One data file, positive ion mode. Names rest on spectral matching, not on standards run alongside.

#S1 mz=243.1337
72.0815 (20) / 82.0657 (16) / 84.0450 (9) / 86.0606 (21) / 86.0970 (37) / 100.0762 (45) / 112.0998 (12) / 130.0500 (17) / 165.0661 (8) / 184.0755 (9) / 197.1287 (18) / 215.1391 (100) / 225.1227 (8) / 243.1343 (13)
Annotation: Peaks explained: 215.1391 C10H19N2O3+, 100.0762 C5H10NO+. Likely formula C11H18N2O4 ([M+H]+, ion C11H19N2O4+). Retention time: 5.3 min.

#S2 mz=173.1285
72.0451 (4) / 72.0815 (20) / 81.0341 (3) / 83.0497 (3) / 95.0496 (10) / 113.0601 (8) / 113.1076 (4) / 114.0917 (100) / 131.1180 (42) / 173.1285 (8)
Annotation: The precursor loses C2H2O (ketene) to 131.1180. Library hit: N-(4-acetamidobutyl)acetamide; C8H16N2O2; [M+H]+; CC(=O)NCCCCNC(C)=O. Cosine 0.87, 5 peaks. Retention time: 5.3 min.

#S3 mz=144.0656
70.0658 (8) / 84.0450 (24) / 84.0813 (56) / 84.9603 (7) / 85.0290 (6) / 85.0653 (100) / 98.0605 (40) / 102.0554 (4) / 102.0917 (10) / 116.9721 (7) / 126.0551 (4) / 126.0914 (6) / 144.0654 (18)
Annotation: Main product ions: 98.0605 C5H8NO+, 85.0653 C5H9O+. The ion is C6H10NO3+. Retention time: 5.3 min.

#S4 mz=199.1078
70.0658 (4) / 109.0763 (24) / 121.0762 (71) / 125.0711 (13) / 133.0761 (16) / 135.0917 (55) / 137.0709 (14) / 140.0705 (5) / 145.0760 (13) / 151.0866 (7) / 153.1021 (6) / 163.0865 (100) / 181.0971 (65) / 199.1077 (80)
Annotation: Fragments: 181.0971 C9H13N2O2+, 163.0865 C9H11N2O+, 135.0917 C8H11N2+, 133.0761 C8H9N2+, 121.0762 C7H9N2+, 109.0763 C6H9N2+. Likely formula C9H14N2O3 ([M+H]+, ion C9H15N2O3+). Likely class: Diazines. Retention time: 5.4 min.
Candidates for C9H14N2O3 [M+H]+, with the chance of each: 2-Methyl-3-(2',3',4'-trihydroxybutyl)pyrazine, Cc1nccnc1CC(O)C(O)CO (0.26) | 4-(6-methylpyrazin-2-yl)butane-1,2,3-triol, Cc1cncc(CC(O)C(O)CO)n1 (0.22) | something else (0.52)

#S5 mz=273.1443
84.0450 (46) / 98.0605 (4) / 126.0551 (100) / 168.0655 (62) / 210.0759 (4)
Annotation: Main product ions: 168.0655 C8H10NO3+, 126.0551 C6H8NO2+, 84.0450 C4H6NO+. The ion is C12H21N2O5+. Retention time: 5.4 min.

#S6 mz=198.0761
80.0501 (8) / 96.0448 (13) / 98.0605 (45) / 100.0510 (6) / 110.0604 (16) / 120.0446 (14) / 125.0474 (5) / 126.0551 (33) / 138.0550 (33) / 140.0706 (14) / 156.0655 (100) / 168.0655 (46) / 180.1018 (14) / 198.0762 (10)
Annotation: Main product ions: 168.0655 C8H10NO3+, 156.0655 C7H10NO3+. The ion is C9H12NO4+. Retention time: 5.4 min.

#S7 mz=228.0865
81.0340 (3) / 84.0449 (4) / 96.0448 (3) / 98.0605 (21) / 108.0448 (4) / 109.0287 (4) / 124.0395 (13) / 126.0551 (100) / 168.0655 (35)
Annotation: The ion is C10H14NO5+. Retention time: 5.4 min.

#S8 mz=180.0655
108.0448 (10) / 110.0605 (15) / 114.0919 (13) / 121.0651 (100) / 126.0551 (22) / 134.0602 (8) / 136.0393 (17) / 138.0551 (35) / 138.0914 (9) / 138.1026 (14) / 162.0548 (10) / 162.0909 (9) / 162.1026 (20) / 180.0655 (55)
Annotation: Main product ions: 138.0551 C7H8NO2+, 136.0393 C7H6NO2+, 126.0551 C6H8NO2+, 121.0651 C8H9O+. The ion is C9H10NO3+. Retention time: 5.4 min.

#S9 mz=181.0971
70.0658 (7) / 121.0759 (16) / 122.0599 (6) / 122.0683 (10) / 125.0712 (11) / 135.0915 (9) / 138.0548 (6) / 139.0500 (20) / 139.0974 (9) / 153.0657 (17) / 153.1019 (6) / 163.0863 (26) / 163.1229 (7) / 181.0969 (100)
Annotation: The ion is C9H13N2O2+. Retention time: 5.4 min.

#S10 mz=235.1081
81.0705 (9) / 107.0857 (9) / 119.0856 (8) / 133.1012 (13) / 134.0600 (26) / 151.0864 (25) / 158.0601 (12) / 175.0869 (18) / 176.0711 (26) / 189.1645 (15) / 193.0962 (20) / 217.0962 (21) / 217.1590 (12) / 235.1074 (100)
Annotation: Assigned ions: 176.0711 C10H10NO2+, 134.0600 C8H8NO+. The ion is C12H15N2O3+. Retention time: 5.5 min.

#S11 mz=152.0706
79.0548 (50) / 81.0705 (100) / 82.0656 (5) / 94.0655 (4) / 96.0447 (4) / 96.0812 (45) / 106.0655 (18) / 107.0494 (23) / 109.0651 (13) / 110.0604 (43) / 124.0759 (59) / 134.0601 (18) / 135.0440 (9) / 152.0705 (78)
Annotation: Main product ions: 124.0759 C7H10NO+, 81.0705 C6H9+, 79.0548 C6H7+. The ion is C8H10NO2+. Retention time: 5.5 min.

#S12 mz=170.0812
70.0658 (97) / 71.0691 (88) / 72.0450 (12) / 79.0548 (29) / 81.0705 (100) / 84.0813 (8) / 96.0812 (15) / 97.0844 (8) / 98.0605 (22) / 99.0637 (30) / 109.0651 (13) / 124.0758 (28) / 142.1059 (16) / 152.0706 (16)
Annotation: Peaks explained: 152.0706 C8H10NO2+, 124.0758 C7H10NO+, 98.0605 C5H8NO+, 81.0705 C6H9+, 79.0548 C6H7+, 70.0658 C4H8N+. The ion is C8H12NO3+. Retention time: 5.5 min.

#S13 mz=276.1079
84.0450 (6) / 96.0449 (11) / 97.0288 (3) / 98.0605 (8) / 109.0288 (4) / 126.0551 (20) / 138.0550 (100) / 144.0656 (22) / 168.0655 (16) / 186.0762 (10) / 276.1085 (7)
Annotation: The ion is C11H18NO7+. Likely class: Organooxygen compounds. Retention time: 5.6 min.

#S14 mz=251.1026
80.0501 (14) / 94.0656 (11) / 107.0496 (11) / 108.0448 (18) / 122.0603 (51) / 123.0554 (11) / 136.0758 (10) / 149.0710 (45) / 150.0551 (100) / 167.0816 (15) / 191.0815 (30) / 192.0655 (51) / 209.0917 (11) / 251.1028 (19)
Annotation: Likely formula C12H14N2O4 ([M+H]+, ion C12H15N2O4+). Retention time: 5.6 min.

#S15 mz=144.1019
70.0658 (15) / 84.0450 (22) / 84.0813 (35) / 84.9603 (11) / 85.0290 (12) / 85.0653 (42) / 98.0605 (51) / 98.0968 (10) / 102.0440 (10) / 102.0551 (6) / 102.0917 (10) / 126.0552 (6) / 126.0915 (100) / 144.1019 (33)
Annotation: Fragment formulas: 126.0915 C7H12NO+, 98.0605 C5H8NO+, 85.0653 C5H9O+, 84.0813 C5H10N+. The ion is C7H14NO2+. Retention time: 5.6 min.

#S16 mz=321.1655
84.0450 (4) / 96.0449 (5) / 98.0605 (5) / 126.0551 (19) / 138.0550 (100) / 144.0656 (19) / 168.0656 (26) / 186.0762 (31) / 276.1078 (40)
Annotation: Peaks explained: 276.1078 C11H18NO7+, 186.0762 C8H12NO4+, 168.0656 C8H10NO3+, 144.0656 C6H10NO3+, 138.0550 C7H8NO2+, 126.0551 C6H8NO2+. The ion is C13H25N2O7+. Likely class: Organooxygen compounds. Retention time: 5.6 min.

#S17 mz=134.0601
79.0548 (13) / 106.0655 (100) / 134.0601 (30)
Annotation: Fragment formulas: 106.0655 C7H8N+, 79.0548 C6H7+. The ion is C8H8NO+. Retention time: 5.6 min.
Candidates, with the chance of each: 2-Amino-3-methylbenzoic acid, Cc1cccc(C(=O)O)c1N as [M+H-H2O]+ (0.27) | 2-Oxindole, O=C1Cc2ccccc2N1 as [M+H]+ (0.05) | Mandelonitrile, N#CC(O)c1ccccc1 as [M+H]+ (0.04) | 2-Amino-4-methylbenzoic acid, Cc1ccc(C(=O)O)c(N)c1 as [M+H-H2O]+ (0.03) | something else (0.61)

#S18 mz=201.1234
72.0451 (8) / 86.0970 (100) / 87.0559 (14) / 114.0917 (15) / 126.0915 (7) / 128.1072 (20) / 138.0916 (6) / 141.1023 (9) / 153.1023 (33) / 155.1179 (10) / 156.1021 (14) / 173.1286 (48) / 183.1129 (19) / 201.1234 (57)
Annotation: Peaks explained: 173.1286 C8H17N2O2+, 86.0970 C5H12N+. The ion is C9H17N2O3+. Retention time: 5.6 min.

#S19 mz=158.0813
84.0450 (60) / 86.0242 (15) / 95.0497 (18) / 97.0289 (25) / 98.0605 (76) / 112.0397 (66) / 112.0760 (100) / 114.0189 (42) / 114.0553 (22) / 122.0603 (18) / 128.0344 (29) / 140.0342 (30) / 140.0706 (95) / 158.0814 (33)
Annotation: Peaks explained: 140.0706 C7H10NO2+, 112.0760 C6H10NO+, 112.0397 C5H6NO2+, 98.0605 C5H8NO+. Likely formula C7H11NO3 ([M+H]+, ion C7H12NO3+). Retention time: 5.7 min.

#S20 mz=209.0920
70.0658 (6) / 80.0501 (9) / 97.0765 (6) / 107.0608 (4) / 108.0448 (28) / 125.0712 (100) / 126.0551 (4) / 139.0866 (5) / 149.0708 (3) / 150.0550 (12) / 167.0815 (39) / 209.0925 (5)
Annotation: Likely formula C10H12N2O3 ([M+H]+, ion C10H13N2O3+). Retention time: 5.8 min.

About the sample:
Sample origin: Streptomyces sp. 11-1-2
Instrument: Q Exactive
Preparation in this study: Agar plate cultures extracted with ethyl acetate, dried, redissolved in methanol; Vanquish UHPLC, C18 column, water/acetonitrile with formic acid gradient, Q Exactive Orbitrap, mixed polarity mode.
Genotype: wild type
Strain: 11-1-2
Medium: yeast extract-malt extract-starch agar
Material: agar culture ethyl acetate extract
Time: 14 days
Study: Metabolomics of plant pathogen Streptomyces sp. 11-1-2
Accession: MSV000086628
